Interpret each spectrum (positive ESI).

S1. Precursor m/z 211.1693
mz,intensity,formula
135.1167,100,C10H15+ (loss of C3H8O2)
99.0440,87,C5H7O2+
149.0596,66,
175.1479,64,C13H19+ (loss of 2 H2O)
133.1011,44,C10H13+ (loss of C3H10O2)
105.0334,34,
119.0854,23,
71.0491,22,C4H7O+
95.0854,20,C7H11+
107.0854,20,C8H11+
141.0908,19,C8H13O2+ (loss of C5H10)
193.1586,18,C13H21O+ (loss of H2O)
93.0698,16,C7H9+
83.0854,11,C6H11+
Result: Ion C13H23O2+, likely [M+H]+ of C13H22O2; structure open. Elutes at 4.3 min.

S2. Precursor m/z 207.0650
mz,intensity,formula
207.0649,100,C11H11O4+ precursor
179.0700,28,C10H11O3+ (loss of CO)
147.0439,20,C9H7O2+ (loss of C2H4O2)
164.0465,19,C9H8O3+•
119.0490,15,C8H7O+ (loss of C3H4O3)
151.0751,12,C9H11O2+ (loss of C2O2)
192.0415,10,C10H8O4+•
84.9596,8,
136.0517,5,C8H8O2+•
91.0541,5,C7H7+
143.9966,4,
149.0595,3,C9H9O2+ (loss of C2H2O2)
121.0646,3,C8H9O+ (loss of C3H2O3)
174.0310,3,C10H6O3+•
Result: Ion C11H11O4+, likely [M+H]+ of C11H10O4; structure open. Elutes at 4.7 min.

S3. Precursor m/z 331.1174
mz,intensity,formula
331.1166,100,C18H19O6+ precursor
149.0595,18,C9H9O2+
299.0906,12,C17H15O5+ (loss of CH4O)
315.0857,11,C17H15O6+ (loss of CH4)
271.0960,11,C16H15O4+ (loss of C2H4O2)
137.0595,11,C8H9O2+
211.0751,9,C14H11O2+
313.1075,8,C18H17O5+ (loss of H2O)
284.0678,7,C16H12O5+•
177.0543,7,C10H9O3+
183.0801,6,C13H11O+
316.0909,6,
253.0853,6,C16H13O3+ (loss of C2H6O3)
167.0703,6,C9H11O3+
Result: The ion is C18H19O6+. Elutes at 4.0 min.

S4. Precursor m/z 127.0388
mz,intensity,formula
127.0388,100,C6H7O3+ precursor
109.0283,43,C6H5O2+ (loss of H2O)
81.0334,16,C5H5O+ (loss of CH2O2)
71.0491,5,C4H7O+ (loss of C2O2)
53.0389,5,C4H5+ (loss of C2H2O3)
83.0491,4,C5H7O+ (loss of CO2)
99.0441,4,C5H7O2+ (loss of CO)
81.0698,3,
109.1010,3,
82.0650,3,
55.0181,2,C3H3O+ (loss of C3H4O2)
110.0317,2,
85.0647,2,
57.0338,2,C3H5O+ (loss of C3H2O2)
Result: The ion is C6H7O3+. Elutes at 4.9 min.

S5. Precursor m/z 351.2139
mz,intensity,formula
351.2137,100,C18H32NaO5+ precursor
333.2031,7,C18H30NaO4+ (loss of H2O)
293.1711,3,C15H26NaO4+ (loss of C3H6O)
114.0912,2,
251.1246,1,C12H20NaO4+
334.2060,1,
207.1354,1,C11H20NaO2+
167.0676,1,C7H12NaO3+
235.0934,1,C11H16NaO4+
99.0441,1,C5H7O2+
293.1364,1,C14H22NaO5+ (loss of C4H10)
333.1678,1,
109.0646,1,C7H9O+
Result: Ion C18H32NaO5+, likely [M+Na]+ of C18H32O5; structure open. Elutes at 3.7 min.

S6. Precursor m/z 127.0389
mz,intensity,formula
127.0388,100,C6H7O3+ precursor
109.0283,46,C6H5O2+ (loss of H2O)
81.0334,17,C5H5O+ (loss of CH2O2)
71.0491,5,C4H7O+ (loss of C2O2)
53.0389,4,C4H5+ (loss of C2H2O3)
99.0440,4,C5H7O2+ (loss of CO)
83.0490,4,C5H7O+ (loss of CO2)
81.0697,3,
82.0650,3,
55.0181,2,
109.1011,2,
69.0335,2,C4H5O+ (loss of C2H2O2)
110.0316,2,
85.0283,2,C4H5O2+ (loss of C2H2O)
Result: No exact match. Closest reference: 3,4-dihydroxyphenylglycol, OCC(O)c1ccc(O)c(O)c1 ([M+H-H2O]+ 153.0546), shifted by -26.0157 (-C2H2). That gives C6H7O3+. The formula is firmer than the structure. Elutes at 4.7 min.

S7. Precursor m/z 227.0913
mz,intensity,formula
167.0701,100,C9H11O3+ (loss of C2H4O2)
177.0544,42,C10H9O3+ (loss of CH6O2)
149.0596,17,C9H9O2+ (loss of C2H6O3)
209.0807,14,C11H13O4+ (loss of H2O)
109.1011,14,C8H13+
209.1516,13,
100.1120,10,
151.1117,9,
125.0960,9,C8H13O+
123.0803,8,C8H11O+
121.0647,8,C8H9O+
127.1116,7,C8H15O+ (loss of C3O4)
137.0596,7,C8H9O2+ (loss of C3H6O3)
107.0854,6,C8H11+
Result: Ion C11H15O5+, likely [M+H]+ of C11H14O5; structure open. Elutes at 4.4 min.

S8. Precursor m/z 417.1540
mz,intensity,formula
167.0701,100,C9H11O3+
181.0493,46,C9H9O4+
417.1525,32,C22H25O8+ precursor
173.0595,18,C11H9O2+
387.1432,13,C21H23O7+ (loss of CH2O)
233.0804,12,C13H13O4+
191.0701,12,C11H11O3+
99.0439,7,C5H7O2+
205.0855,7,C12H13O3+
235.0963,6,C13H15O4+
168.0736,6,
107.0490,4,
149.0596,4,
145.0645,3,
Result: The ion is C22H25O8+. Likely class: Furanoid lignans. Elutes at 4.5 min.

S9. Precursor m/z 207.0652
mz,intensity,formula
207.0650,100,C11H11O4+ precursor
179.0701,28,C10H11O3+ (loss of CO)
84.9596,20,
147.0439,20,C9H7O2+ (loss of C2H4O2)
164.0466,18,C9H8O3+•
119.0490,15,C8H7O+ (loss of C3H4O3)
143.9966,12,
151.0751,12,C9H11O2+ (loss of C2O2)
149.0960,11,
192.0415,8,C10H8O4+•
102.9701,6,
91.0541,5,C7H7+
125.9861,4,
136.0518,4,C8H8O2+•
Result: Ion C11H11O4+, likely [M+H]+ of C11H10O4; structure open. Elutes at 4.1 min.

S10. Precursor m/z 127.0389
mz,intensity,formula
127.0389,100,C6H7O3+ precursor
109.0283,57,C6H5O2+ (loss of H2O)
81.0334,20,C5H5O+ (loss of CH2O2)
83.0490,6,C5H7O+ (loss of CO2)
71.0491,6,C4H7O+ (loss of C2O2)
53.0389,5,C4H5+ (loss of C2H2O3)
99.0441,4,C5H7O2+ (loss of CO)
81.0698,4,
110.0317,3,
82.0650,3,
55.0182,3,
69.0335,2,C4H5O+ (loss of C2H2O2)
85.0283,2,C4H5O2+ (loss of C2H2O)
109.1012,2,
Result: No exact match. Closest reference: 3,4-dihydroxyphenylglycol, OCC(O)c1ccc(O)c(O)c1 ([M+H-H2O]+ 153.0546), shifted by -26.0157 (-C2H2). Ion formula C6H7O3+. The link is tentative. Elutes at 4.1 min.

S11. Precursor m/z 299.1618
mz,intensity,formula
199.0728,100,C6H16O5P+
57.0701,73,C4H9+
101.0960,58,C6H13O+
299.1589,43,C12H28O6P+ precursor
83.0854,37,C6H11+
55.0545,37,C4H7+
143.0101,16,C2H8O5P+
98.9840,15,H4O4P+
141.0908,15,C8H13O2+
107.0489,13,C7H7O+
59.0493,8,C3H7O+
142.1223,7,
99.0439,7,C5H7O2+
95.0491,7,C6H7O+
Result: [M+H]+ of C12H27O6P: Bis(2-butoxyethyl) hydrogen phosphate, CCCCOCCOP(=O)(O)OCCOCCCC, or an isomer much like it. Elutes at 4.4 min.
Candidates for C12H27O6P [M+H]+, with the chance of each: Bis(2-butoxyethyl) hydrogen phosphate, CCCCOCCOP(=O)(O)OCCOCCCC: 0.50; something else: 0.50

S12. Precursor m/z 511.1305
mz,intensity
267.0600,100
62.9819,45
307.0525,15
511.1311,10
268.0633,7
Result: Unassigned. Elutes at 4.7 min.

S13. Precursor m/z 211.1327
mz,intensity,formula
149.0595,100,C9H9O2+ (loss of C3H10O)
193.1221,80,C12H17O2+ (loss of H2O)
81.0334,79,C5H5O+
105.0334,46,C7H5O+
211.1320,44,C12H19O3+ precursor
83.0854,42,C6H11+
175.1116,35,C12H15O+ (loss of 2 H2O)
99.0439,34,C5H7O2+
95.0490,33,C6H7O+
133.1010,31,C10H13+ (loss of C2H6O3)
147.1166,25,C11H15+ (loss of CH2O2 + H2O)
83.0490,24,C5H7O+
81.0698,24,C6H9+
119.0854,22,C9H11+ (loss of C3H8O3)
Result: The ion is C12H19O3+. Elutes at 4.9 min.

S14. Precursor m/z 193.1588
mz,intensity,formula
135.1166,100,C10H15+ (loss of C3H6O)
175.1479,50,C13H19+ (loss of H2O)
133.1011,33,C10H13+ (loss of C3H8O)
193.1585,28,C13H21O+ precursor
161.0595,18,
107.0854,17,C8H11+ (loss of C5H10O)
119.0854,16,C9H11+ (loss of C4H10O)
93.0698,13,C7H9+
105.0698,10,C8H9+ (loss of C5H12O)
133.0648,9,
136.1201,6,
95.0854,6,C7H11+ (loss of C6H10O)
81.0698,5,C6H9+
123.1166,5,C9H15+ (loss of C4H6O)
Result: The ion is C13H21O+. Elutes at 4.3 min.

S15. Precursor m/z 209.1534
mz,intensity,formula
165.1271,100,C11H17O+ (loss of C2H4O)
209.1531,89,C13H21O2+ precursor
99.0439,69,C5H7O2+
153.0907,58,C9H13O2+ (loss of C4H8)
99.0803,49,C6H11O+
109.1010,48,C8H13+
149.0595,46,
177.0543,46,
133.1010,38,C10H13+ (loss of C3H8O2)
93.0697,38,C7H9+
151.1115,31,C10H15O+ (loss of C3H6O)
121.0646,27,C8H9O+ (loss of C5H12O)
123.0802,26,C8H11O+ (loss of C5H10O)
109.0646,26,C7H9O+
Result: The ion is C13H21O2+. Elutes at 3.9 min.

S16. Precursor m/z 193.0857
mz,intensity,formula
161.0594,100,C10H9O2+ (loss of CH4O)
133.0647,47,C9H9O+ (loss of C2H4O2)
105.0698,32,C8H9+ (loss of C3H4O3)
193.0857,25,C11H13O3+ precursor
135.1167,18,
175.1479,13,
133.1010,13,
57.0701,10,C4H9+
119.0491,8,C8H7O+ (loss of C3H6O2)
130.0097,8,
147.1166,7,
93.0697,7,C7H9+
107.0854,7,C8H11+ (loss of C3H2O3)
56.9650,6,
Result: The ion is C11H13O3+. Elutes at 4.8 min.

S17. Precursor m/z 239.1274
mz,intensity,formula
163.0750,100,C10H11O2+ (loss of C3H8O2)
105.0333,94,C7H5O+
59.0493,89,C3H7O+
117.0907,6,C6H13O2+
164.0783,6,
57.0337,5,C3H5O+
106.0366,3,
123.0438,3,
Result: Ion C13H19O4+, likely [M+H]+ of C13H18O4; structure open. Elutes at 4.6 min.
Candidates for C13H18O4 [M+H]+, with the chance of each: 2-[2-(2-methoxyethoxy)ethoxy]-1-phenylethanone, COCCOCCOCC(=O)c1ccccc1: 0.14; 1-(2-hydroxypropoxy)propan-2-yl benzoate, CC(O)COCC(C)OC(=O)c1ccccc1: 0.09; something else: 0.77

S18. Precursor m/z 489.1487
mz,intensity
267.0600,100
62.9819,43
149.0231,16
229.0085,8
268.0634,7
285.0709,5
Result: Unassigned. Elutes at 4.7 min.

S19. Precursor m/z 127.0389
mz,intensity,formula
127.0388,100,C6H7O3+ precursor
109.0283,63,C6H5O2+ (loss of H2O)
83.0490,22,C5H7O+ (loss of CO2)
81.0334,22,C5H5O+ (loss of CH2O2)
53.0389,6,C4H5+ (loss of C2H2O3)
71.0491,6,C4H7O+ (loss of C2O2)
81.0698,5,
99.0440,4,C5H7O2+ (loss of CO)
110.0315,3,
55.0181,3,
109.0647,3,
69.0335,2,C4H5O+ (loss of C2H2O2)
82.0650,2,
109.1011,2,
Result: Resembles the [M+H-H2O]+ spectrum of 3,4-dihydroxyphenylglycol (OCC(O)c1ccc(O)c(O)c1, m/z 153.0546); the precursor differs by -C2H2. That gives C6H7O3+. Treat the relationship as a lead only. Elutes at 3.9 min.

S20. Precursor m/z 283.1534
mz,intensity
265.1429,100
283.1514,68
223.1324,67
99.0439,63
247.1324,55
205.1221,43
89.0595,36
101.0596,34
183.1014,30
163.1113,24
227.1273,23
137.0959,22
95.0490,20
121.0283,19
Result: Not annotated. Elutes at 3.8 min.

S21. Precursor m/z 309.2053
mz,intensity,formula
309.2038,100,C18H29O4+ precursor
99.0440,41,C5H7O2+
291.1952,32,C18H27O3+ (loss of H2O)
273.1845,16,C18H25O2+ (loss of 2 H2O)
99.0803,14,C6H11O+
71.0491,13,C4H7O+
151.1115,13,C10H15O+
125.0959,12,C8H13O+
95.0854,11,C7H11+
123.0802,11,C8H11O+
93.0698,11,C7H9+
205.1221,11,C13H17O2+
127.1116,11,C8H15O+
109.1010,11,C8H13+
Result: The ion is C18H29O4+. Elutes at 4.6 min.

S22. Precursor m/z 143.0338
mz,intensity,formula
143.0337,100,C6H7O4+ precursor
125.0232,26,C6H5O3+ (loss of H2O)
71.0491,10,C4H7O+ (loss of C2O3)
85.0283,8,C4H5O2+ (loss of C2H2O2)
97.0283,6,C5H5O2+ (loss of CH2O2)
85.0647,6,
107.0854,5,
125.0959,5,
120.0235,4,
98.0600,4,
79.0178,3,C5H3O+ (loss of CH2O2 + H2O)
69.0335,3,C4H5O+ (loss of C2H2O3)
97.1012,3,
60.0446,3,
Result: Ion C6H7O4+, likely [M+H]+ of C6H6O4; structure open. Elutes at 4.8 min.

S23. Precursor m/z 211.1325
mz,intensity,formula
149.0595,100,C9H9O2+ (loss of C3H10O)
105.0334,54,C7H5O+
99.0439,36,C5H7O2+
135.1166,23,C10H15+ (loss of C2H4O3)
133.1010,21,C10H13+ (loss of C2H6O3)
175.1478,18,
193.1221,15,C12H17O2+ (loss of H2O)
85.0647,14,C5H9O+
153.0908,12,C9H13O2+ (loss of C3H6O)
107.0854,11,C8H11+
95.0854,10,C7H11+
119.0854,10,C9H11+ (loss of C3H8O3)
175.1116,10,C12H15O+ (loss of 2 H2O)
91.0541,10,C7H7+
Result: The ion is C12H19O3+. Elutes at 4.6 min.

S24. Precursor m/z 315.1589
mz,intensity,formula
279.1374,100,C19H19O2+ (loss of 2 H2O)
211.0750,59,C14H11O2+
149.0595,42,C9H9O2+
225.0905,26,C15H13O2+ (loss of C4H10O2)
237.0906,20,C16H13O2+ (loss of C3H10O2)
280.1406,12,
115.0752,9,C6H11O2+
241.0854,8,C15H13O3+ (loss of C4H10O)
199.0751,8,C13H11O2+
131.0490,8,C9H7O+
297.1474,8,C19H21O3+ (loss of H2O)
116.0786,7,
107.0490,7,C7H7O+
105.0334,6,C7H5O+
Result: The ion is C19H23O4+. Elutes at 3.8 min.

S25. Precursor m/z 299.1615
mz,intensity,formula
199.0727,100,C6H16O5P+
57.0701,80,C4H9+
101.0960,63,C6H13O+
299.1612,39,C12H28O6P+ precursor
55.0545,36,C4H7+
83.0854,35,C6H11+
143.0102,16,C2H8O5P+
98.9840,15,H4O4P+
59.0493,7,C3H7O+
124.9996,5,
200.0763,3,
243.0989,3,
142.1225,2,
149.0595,2,
Result: Neutral formula C12H27O6P ([M+H]+); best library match Bis(2-butoxyethyl) hydrogen phosphate, SMILES CCCCOCCOP(=O)(O)OCCOCCCC. A positional isomer or stereoisomer could give the same spectrum. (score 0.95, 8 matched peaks). Elutes at 4.0 min.

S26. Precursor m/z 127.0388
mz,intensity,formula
127.0388,100,C6H7O3+ precursor
109.0283,66,C6H5O2+ (loss of H2O)
81.0334,22,C5H5O+ (loss of CH2O2)
71.0491,6,C4H7O+ (loss of C2O2)
53.0389,6,C4H5+ (loss of C2H2O3)
83.0490,6,C5H7O+ (loss of CO2)
99.0440,4,C5H7O2+ (loss of CO)
81.0698,4,
110.0316,4,
69.0335,3,C4H5O+ (loss of C2H2O2)
82.0650,3,
55.0181,2,
85.0283,2,C4H5O2+ (loss of C2H2O)
109.1011,2,
Result: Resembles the [M+H-H2O]+ spectrum of 3,4-dihydroxyphenylglycol (OCC(O)c1ccc(O)c(O)c1, m/z 153.0546); the precursor differs by -C2H2. That gives C6H7O3+. The link is tentative. Elutes at 3.7 min.

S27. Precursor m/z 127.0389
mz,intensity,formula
127.0389,100,C6H7O3+ precursor
109.0283,50,C6H5O2+ (loss of H2O)
81.0334,18,C5H5O+ (loss of CH2O2)
71.0491,6,C4H7O+ (loss of C2O2)
53.0389,6,C4H5+ (loss of C2H2O3)
83.0491,5,C5H7O+ (loss of CO2)
99.0440,4,C5H7O2+ (loss of CO)
81.0698,3,
110.0317,3,
55.0181,2,C3H3O+ (loss of C3H4O2)
82.0650,2,
69.0335,2,C4H5O+ (loss of C2H2O2)
85.0283,2,C4H5O2+ (loss of C2H2O)
109.1011,2,
Result: The ion is C6H7O3+. Elutes at 4.3 min.

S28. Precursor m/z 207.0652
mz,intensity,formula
207.0650,100,C11H11O4+ precursor
179.0701,28,C10H11O3+ (loss of CO)
147.0439,20,C9H7O2+ (loss of C2H4O2)
164.0465,18,C9H8O3+•
84.9596,14,
119.0491,14,C8H7O+ (loss of C3H4O3)
151.0752,13,C9H11O2+ (loss of C2O2)
192.0415,9,C10H8O4+•
143.9966,9,
149.0959,7,
91.0541,5,C7H7+
136.0518,5,C8H8O2+•
121.0647,4,C8H9O+ (loss of C3H2O3)
125.9861,4,
Result: The ion is C11H11O4+. Elutes at 4.3 min.

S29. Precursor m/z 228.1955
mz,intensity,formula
95.0854,100,C7H11+
109.1011,82,C8H13+
175.1480,75,C13H19+ (loss of 2 H2O + NH3)
83.0854,48,C6H11+
81.0698,40,C6H9+
193.1586,39,C13H21O+ (loss of H2O + NH3)
97.1011,38,C7H13+
67.0543,36,C5H7+
133.1011,25,C10H13+ (loss of C3H13NO2)
69.0699,20,C5H9+
228.1956,20,C13H26NO2+ precursor
212.0653,19,
119.0854,18,C9H11+
55.0545,17,C4H7+
Result: The ion is C13H26NO2+. Elutes at 4.9 min.

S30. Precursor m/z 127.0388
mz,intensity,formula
127.0388,100,C6H7O3+ precursor
109.0283,51,C6H5O2+ (loss of H2O)
81.0334,18,C5H5O+ (loss of CH2O2)
71.0491,6,C4H7O+ (loss of C2O2)
83.0490,6,C5H7O+ (loss of CO2)
53.0388,5,C4H5+ (loss of C2H2O3)
99.0439,4,C5H7O2+ (loss of CO)
81.0698,3,
82.0650,3,
55.0180,3,C3H3O+ (loss of C3H4O2)
110.0315,2,
109.1012,2,
85.0283,2,
69.0334,2,
Result: The ion is C6H7O3+. Elutes at 4.5 min.

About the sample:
Source given for the study: built environment
MS platform: Q Exactive
Run details: setting: research building; extract: 50% ethanol; surface location: floor_Lab; material: linoleum surface swab; method: C18 positive ESI Q Exactive Plus
Project: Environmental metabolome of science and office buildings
